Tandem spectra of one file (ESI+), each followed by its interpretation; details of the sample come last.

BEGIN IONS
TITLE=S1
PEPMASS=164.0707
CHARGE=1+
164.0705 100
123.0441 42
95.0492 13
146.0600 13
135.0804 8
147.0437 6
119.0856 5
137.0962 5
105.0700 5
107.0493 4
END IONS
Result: Ion formula C9H10NO2+; adduct and structure open. Retention time: 2.1 min.
Annotated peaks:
  95.0492: C6H7O+
  105.0700: C8H9+
  107.0493: C7H7O+
  123.0441: C7H7O2+
  146.0600: C9H8NO+
  147.0437: C9H7O2+
  164.0705: C9H10NO2+ (precursor)

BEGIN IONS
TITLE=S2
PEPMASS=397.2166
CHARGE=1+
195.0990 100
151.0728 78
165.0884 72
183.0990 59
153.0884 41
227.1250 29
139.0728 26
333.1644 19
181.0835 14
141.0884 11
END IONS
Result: No annotation. Retention time: 2.1 min.

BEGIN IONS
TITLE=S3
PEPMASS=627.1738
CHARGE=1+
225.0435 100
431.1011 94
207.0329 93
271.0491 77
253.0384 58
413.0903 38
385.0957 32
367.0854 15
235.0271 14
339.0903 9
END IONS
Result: Not annotated. Retention time: 2.1 min.

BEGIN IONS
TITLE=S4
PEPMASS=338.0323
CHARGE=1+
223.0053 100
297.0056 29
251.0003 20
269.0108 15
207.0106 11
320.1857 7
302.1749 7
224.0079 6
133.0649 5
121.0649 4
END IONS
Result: No annotation. Retention time: 2.1 min.

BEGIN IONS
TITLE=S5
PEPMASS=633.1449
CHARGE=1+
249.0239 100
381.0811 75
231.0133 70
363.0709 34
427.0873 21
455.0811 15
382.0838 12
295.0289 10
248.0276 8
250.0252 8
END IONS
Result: Unassigned. Retention time: 2.1 min.

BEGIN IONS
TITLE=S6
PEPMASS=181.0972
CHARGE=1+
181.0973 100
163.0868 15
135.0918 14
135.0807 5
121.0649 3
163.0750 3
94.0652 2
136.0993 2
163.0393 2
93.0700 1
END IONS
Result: Ion formula C9H13N2O2+; adduct and structure open. Retention time: 2.1 min.
Annotated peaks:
  93.0700: C7H9+
  94.0652: C6H8N+
  121.0649: C8H9O+
  135.0918: C8H11N2+
  136.0993: C8H12N2+•
  163.0868: C9H11N2O+
  181.0973: C9H13N2O2+ (precursor)

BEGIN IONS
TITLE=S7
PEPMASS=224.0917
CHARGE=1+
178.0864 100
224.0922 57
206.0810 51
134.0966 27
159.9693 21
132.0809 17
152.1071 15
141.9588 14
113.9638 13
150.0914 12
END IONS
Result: Likely formula C11H13NO4 ([M+H]+, ion C11H14NO4+). Retention time: 2.1 min.
Annotated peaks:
  132.0809: C9H10N+
  134.0966: C9H12N+
  150.0914: C9H12NO+
  152.1071: C9H14NO+
  178.0864: C10H12NO2+
  206.0810: C11H12NO3+
  224.0922: C11H14NO4+ (precursor)

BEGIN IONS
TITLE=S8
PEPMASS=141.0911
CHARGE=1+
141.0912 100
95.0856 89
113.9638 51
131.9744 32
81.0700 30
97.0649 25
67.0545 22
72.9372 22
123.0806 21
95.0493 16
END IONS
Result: Ion formula C8H13O2+; adduct and structure open. Retention time: 2.1 min.
Annotated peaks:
  67.0545: C5H7+
  81.0700: C6H9+
  95.0493: C6H7O+
  95.0856: C7H11+
  97.0649: C6H9O+
  123.0806: C8H11O+
  141.0912: C8H13O2+ (precursor)

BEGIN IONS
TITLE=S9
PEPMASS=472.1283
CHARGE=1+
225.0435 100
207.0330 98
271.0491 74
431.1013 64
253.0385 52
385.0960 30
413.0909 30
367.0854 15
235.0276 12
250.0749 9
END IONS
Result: Unassigned. Retention time: 2.1 min.

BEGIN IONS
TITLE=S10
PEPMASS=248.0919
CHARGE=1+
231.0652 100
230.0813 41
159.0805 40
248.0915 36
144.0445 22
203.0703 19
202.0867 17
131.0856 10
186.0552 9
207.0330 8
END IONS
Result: Ion formula C13H14NO4+; adduct and structure open. Retention time: 2.2 min.
Annotated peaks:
  131.0856: C10H11+
  144.0445: C9H6NO+
  159.0805: C11H11O+
  186.0552: C11H8NO2+
  202.0867: C12H12NO2+
  203.0703: C12H11O3+
  230.0813: C13H12NO3+
  231.0652: C13H11O4+
  248.0915: C13H14NO4+ (precursor)

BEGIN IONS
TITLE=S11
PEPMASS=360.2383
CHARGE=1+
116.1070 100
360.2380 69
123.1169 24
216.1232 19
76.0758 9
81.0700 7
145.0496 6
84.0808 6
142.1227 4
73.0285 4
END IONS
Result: Likely formula C18H33NO6 ([M+H]+, ion C18H34NO6+). Retention time: 2.2 min.
Annotated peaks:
  73.0285: C3H5O2+
  76.0758: C3H10NO+
  81.0700: C6H9+
  84.0808: C5H10N+
  116.1070: C6H14NO+
  123.1169: C9H15+
  142.1227: C8H16NO+
  145.0496: C6H9O4+
  216.1232: C10H18NO4+
  360.2380: C18H34NO6+ (precursor)

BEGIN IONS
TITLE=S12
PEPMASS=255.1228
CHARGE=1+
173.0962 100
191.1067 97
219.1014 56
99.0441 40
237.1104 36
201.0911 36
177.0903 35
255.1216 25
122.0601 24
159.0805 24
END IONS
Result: Likely formula C13H18O5 ([M+H]+, ion C13H19O5+). Retention time: 2.2 min.
Annotated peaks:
  99.0441: C5H7O2+
  159.0805: C11H11O+
  173.0962: C12H13O+
  177.0903: C11H13O2+
  191.1067: C12H15O2+
  201.0911: C13H13O2+
  219.1014: C13H15O3+
  255.1216: C13H19O5+ (precursor)

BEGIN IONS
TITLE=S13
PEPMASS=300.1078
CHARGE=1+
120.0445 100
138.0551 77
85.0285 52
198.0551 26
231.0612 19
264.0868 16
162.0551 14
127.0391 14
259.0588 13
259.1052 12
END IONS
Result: Likely formula C13H17NO7 ([M+H]+, ion C13H18NO7+). Retention time: 2.2 min.
Annotated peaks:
  85.0285: C4H5O2+
  120.0445: C7H6NO+
  127.0391: C6H7O3+
  138.0551: C7H8NO2+
  162.0551: C9H8NO2+
  198.0551: C12H8NO2+
  259.1052: C11H17NO6+•
  264.0868: C13H14NO5+
Ranked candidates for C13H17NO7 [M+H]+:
  O=C(O)c1ccccc1NC1OC(CO)C(O)C(O)C1O, p=36%
  anthraniloyl-O-glucose, Nc1ccccc1C(=O)OC1OC(CO)C(O)C(O)C1O, p=5%
  not listed, p=59%

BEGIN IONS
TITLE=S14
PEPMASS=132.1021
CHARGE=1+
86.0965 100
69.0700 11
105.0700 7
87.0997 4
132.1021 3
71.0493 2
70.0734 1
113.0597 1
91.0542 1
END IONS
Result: Likely formula C6H13NO2 ([M+H]+, ion C6H14NO2+). Likely class: Carboxylic acids and derivatives. Retention time: 2.2 min.
Annotated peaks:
  69.0700: C5H9+
  86.0965: C5H12N+
  132.1021: C6H14NO2+ (precursor)
Ranked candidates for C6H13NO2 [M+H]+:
  Leucine, CC(C)CC(N)C(=O)O, p=15%
  Isoleucine, CCC(C)C(N)C(=O)O, p=5%
  not listed, p=80%

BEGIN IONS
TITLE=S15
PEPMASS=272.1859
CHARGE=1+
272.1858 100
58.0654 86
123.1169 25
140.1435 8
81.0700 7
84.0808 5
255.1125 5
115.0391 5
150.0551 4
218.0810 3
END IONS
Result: Likely formula C14H25NO4 ([M+H]+, ion C14H26NO4+). Likely class: Fatty Acyls. Retention time: 2.3 min.
Annotated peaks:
  58.0654: C3H8N+
  81.0700: C6H9+
  84.0808: C5H10N+
  115.0391: C5H7O3+
  123.1169: C9H15+
  140.1435: C9H18N+
  272.1858: C14H26NO4+ (precursor)
Ranked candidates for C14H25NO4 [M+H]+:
  COC(=O)CCC(=O)OC1CC(C)(C)NC(C)(C)C1, p=25%
  CC1(C)CC(OC(=O)CCCC(=O)O)CC(C)(C)N1, p=23%
  CC(CC(=O)OC1CC(C)(C)NC(C)(C)C1)C(=O)O, p=4%
  not listed, p=48%

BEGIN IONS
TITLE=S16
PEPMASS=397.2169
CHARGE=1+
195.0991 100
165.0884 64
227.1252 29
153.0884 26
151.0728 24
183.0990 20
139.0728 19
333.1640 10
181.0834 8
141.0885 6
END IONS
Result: No annotation. Retention time: 2.3 min.

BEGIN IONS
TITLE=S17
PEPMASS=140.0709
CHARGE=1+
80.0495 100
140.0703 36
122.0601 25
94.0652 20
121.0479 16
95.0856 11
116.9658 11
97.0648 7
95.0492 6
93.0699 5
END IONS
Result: Likely formula C7H9NO2 ([M+H]+, ion C7H10NO2+). Retention time: 2.3 min.
Annotated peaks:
  80.0495: C5H6N+
  94.0652: C6H8N+
  95.0492: C6H7O+
  97.0648: C6H9O+
  122.0601: C7H8NO+
  140.0703: C7H10NO2+ (precursor)

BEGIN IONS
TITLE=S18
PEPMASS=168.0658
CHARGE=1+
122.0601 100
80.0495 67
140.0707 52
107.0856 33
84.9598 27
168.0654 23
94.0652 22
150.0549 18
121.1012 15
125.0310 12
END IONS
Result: Likely formula C8H9NO3 ([M+H]+, ion C8H10NO3+). Retention time: 2.3 min.
Annotated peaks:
  80.0495: C5H6N+
  94.0652: C6H8N+
  122.0601: C7H8NO+
  140.0707: C7H10NO2+
  150.0549: C8H8NO2+
  168.0654: C8H10NO3+ (precursor)

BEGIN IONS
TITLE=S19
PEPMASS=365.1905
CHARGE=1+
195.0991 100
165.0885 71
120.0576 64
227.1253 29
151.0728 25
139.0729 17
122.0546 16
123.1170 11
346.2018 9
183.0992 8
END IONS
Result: Not annotated. Retention time: 2.3 min.

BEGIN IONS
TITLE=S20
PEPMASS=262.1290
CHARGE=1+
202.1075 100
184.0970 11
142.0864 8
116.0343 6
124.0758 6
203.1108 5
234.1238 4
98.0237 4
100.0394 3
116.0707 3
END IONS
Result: Likely formula C11H19NO6 ([M+H]+, ion C11H20NO6+). Likely class: Carboxylic acids and derivatives. Retention time: 2.3 min.
Annotated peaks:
  116.0343: C4H6NO3+
  124.0758: C7H10NO+
  142.0864: C7H12NO2+
  184.0970: C9H14NO3+
  202.1075: C9H16NO4+
Ranked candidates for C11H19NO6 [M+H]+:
  CC(=O)OCC(C)(C)C(O)C(=O)NCCC(=O)O (in silico), p=12%
  CC(=O)OC(=O)CCNC(=O)C(O)C(C)(C)CO, p=5%
  not listed, p=83%

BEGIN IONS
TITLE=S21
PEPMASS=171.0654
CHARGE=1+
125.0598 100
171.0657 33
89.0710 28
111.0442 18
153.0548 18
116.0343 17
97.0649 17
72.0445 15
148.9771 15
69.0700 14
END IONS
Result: Likely formula C8H10O4 ([M+H]+, ion C8H11O4+). Retention time: 2.3 min.
Annotated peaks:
  69.0700: C5H9+
  97.0649: C6H9O+
  111.0442: C6H7O2+
  125.0598: C7H9O2+
  153.0548: C8H9O3+
  171.0657: C8H11O4+ (precursor)
Ranked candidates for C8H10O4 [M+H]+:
  Penicillic acid, C=C(C)C(=O)C(=CC(=O)O)OC, p=15%
  5-hydroxy-4-methoxy-5-prop-1-en-2-ylfuran-2-one, C=C(C)C1(O)OC(=O)C=C1OC, p=6%
  not listed, p=79%

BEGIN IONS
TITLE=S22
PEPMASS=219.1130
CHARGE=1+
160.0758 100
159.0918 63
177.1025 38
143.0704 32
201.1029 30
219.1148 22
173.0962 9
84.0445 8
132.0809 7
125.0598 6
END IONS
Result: Likely formula C12H14N2O2 ([M+H]+, ion C12H15N2O2+). Retention time: 2.3 min.
Annotated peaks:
  84.0445: C4H6NO+
  125.0598: C7H9O2+
  132.0809: C9H10N+
  159.0918: C10H11N2+
  160.0758: C10H10NO+
  177.1025: C10H13N2O+
  201.1029: C12H13N2O+
  219.1148: C12H15N2O2+ (precursor)
Ranked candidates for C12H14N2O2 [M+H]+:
  N-Acetylserotonin, CC(=O)NCCc1c[nH]c2ccc(O)cc12, p=8%
  N-[2-(2-oxo-1,3-dihydroindol-3-yl)ethyl]acetamide, CC(=O)NCCC1C(=O)Nc2ccccc21, p=8%
  1-acetyl-1,2,3,3a,8,8ahexahydropyrrolo[2,3-b]indol-3a-ol, CC(=O)N1CCC2(O)c3ccccc3NC12, p=4%
  not listed, p=80%

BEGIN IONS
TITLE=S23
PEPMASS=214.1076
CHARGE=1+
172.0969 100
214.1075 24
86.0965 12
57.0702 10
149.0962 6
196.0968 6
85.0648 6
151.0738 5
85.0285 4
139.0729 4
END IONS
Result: Likely formula C10H15NO4 ([M+H]+, ion C10H16NO4+). Retention time: 2.4 min.
Annotated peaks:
  57.0702: C4H9+
  85.0285: C4H5O2+
  85.0648: C5H9O+
  86.0965: C5H12N+
  172.0969: C8H14NO3+
  196.0968: C10H14NO3+
  214.1075: C10H16NO4+ (precursor)

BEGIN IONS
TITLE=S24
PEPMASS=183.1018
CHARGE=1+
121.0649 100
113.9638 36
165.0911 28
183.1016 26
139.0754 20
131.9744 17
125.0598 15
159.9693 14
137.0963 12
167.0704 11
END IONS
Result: Ion formula C10H15O3+; adduct and structure open. Retention time: 2.4 min.
Annotated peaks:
  121.0649: C8H9O+
  125.0598: C7H9O2+
  137.0963: C9H13O+
  139.0754: C8H11O2+
  165.0911: C10H13O2+
  167.0704: C9H11O3+
  183.1016: C10H15O3+ (precursor)

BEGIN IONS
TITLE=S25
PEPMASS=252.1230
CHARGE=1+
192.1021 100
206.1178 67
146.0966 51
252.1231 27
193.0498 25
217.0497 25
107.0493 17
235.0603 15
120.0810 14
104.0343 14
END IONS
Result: Likely formula C13H17NO4 ([M+H]+, ion C13H18NO4+). Likely class: Carboxylic acids and derivatives. Retention time: 2.4 min.
Annotated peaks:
  104.0343: C3H6NO3+
  107.0493: C7H7O+
  120.0810: C8H10N+
  146.0966: C10H12N+
  192.1021: C11H14NO2+
  193.0498: C10H9O4+
  206.1178: C12H16NO2+
  252.1231: C13H18NO4+ (precursor)

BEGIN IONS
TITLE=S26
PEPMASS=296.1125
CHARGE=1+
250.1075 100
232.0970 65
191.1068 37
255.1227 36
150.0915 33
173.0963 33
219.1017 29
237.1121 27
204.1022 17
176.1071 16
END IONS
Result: Likely formula C14H17NO6 ([M+H]+, ion C14H18NO6+). Retention time: 2.4 min.
Annotated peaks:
  150.0915: C9H12NO+
  173.0963: C12H13O+
  176.1071: C11H14NO+
  191.1068: C12H15O2+
  204.1022: C12H14NO2+
  219.1017: C13H15O3+
  232.0970: C13H14NO3+
  237.1121: C13H17O4+
  250.1075: C13H16NO4+

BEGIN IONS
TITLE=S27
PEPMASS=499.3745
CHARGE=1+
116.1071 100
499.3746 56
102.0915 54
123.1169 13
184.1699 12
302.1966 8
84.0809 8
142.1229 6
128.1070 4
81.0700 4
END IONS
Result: Likely formula C27H50N2O6 ([M+H]+, ion C27H51N2O6+). Retention time: 2.4 min.
Annotated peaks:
  84.0809: C5H10N+
  102.0915: C5H12NO+
  116.1071: C6H14NO+
  123.1169: C9H15+
  142.1229: C8H16NO+
  184.1699: C11H22NO+
  302.1966: C15H28NO5+
  499.3746: C27H51N2O6+ (precursor)

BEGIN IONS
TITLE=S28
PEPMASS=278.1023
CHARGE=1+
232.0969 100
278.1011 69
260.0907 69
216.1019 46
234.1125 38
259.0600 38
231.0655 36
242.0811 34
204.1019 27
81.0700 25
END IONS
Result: Ion formula C14H16NO5+; adduct and structure open. Retention time: 2.4 min.
Annotated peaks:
  81.0700: C6H9+
  204.1019: C12H14NO2+
  216.1019: C13H14NO2+
  231.0655: C13H11O4+
  232.0969: C13H14NO3+
  234.1125: C13H16NO3+
  242.0811: C14H12NO3+
  278.1011: C14H16NO5+ (precursor)

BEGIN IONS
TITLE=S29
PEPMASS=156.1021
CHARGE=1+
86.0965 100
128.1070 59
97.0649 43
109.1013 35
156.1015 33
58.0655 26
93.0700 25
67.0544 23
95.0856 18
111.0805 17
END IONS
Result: Ion formula C8H14NO2+; adduct and structure open. Retention time: 2.4 min.
Annotated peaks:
  67.0544: C5H7+
  93.0700: C7H9+
  95.0856: C7H11+
  97.0649: C6H9O+
  111.0805: C7H11O+
  156.1015: C8H14NO2+ (precursor)

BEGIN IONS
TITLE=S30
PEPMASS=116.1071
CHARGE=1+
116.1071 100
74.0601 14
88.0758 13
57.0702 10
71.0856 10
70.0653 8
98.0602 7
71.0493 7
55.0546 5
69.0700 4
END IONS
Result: Ion formula C6H14NO+; adduct and structure open. Likely class: Fatty Acyls. Co-elutes with S27, which gives this ion as a fragment: possibly formed in the source. Retention time: 2.4 min.
Annotated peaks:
  55.0546: C4H7+
  57.0702: C4H9+
  69.0700: C5H9+
  70.0653: C4H8N+
  71.0493: C4H7O+
  71.0856: C5H11+
  74.0601: C3H8NO+
  88.0758: C4H10NO+
  116.1071: C6H14NO+ (precursor)

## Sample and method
Sample origin: Alternaria
MS platform: Q Exactive
Preparation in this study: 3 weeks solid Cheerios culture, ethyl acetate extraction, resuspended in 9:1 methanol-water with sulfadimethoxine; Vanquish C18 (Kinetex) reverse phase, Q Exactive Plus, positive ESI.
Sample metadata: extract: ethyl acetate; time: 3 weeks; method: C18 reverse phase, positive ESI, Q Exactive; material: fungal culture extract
Study: Chemical and Genetic Fungal Diversity
Accession: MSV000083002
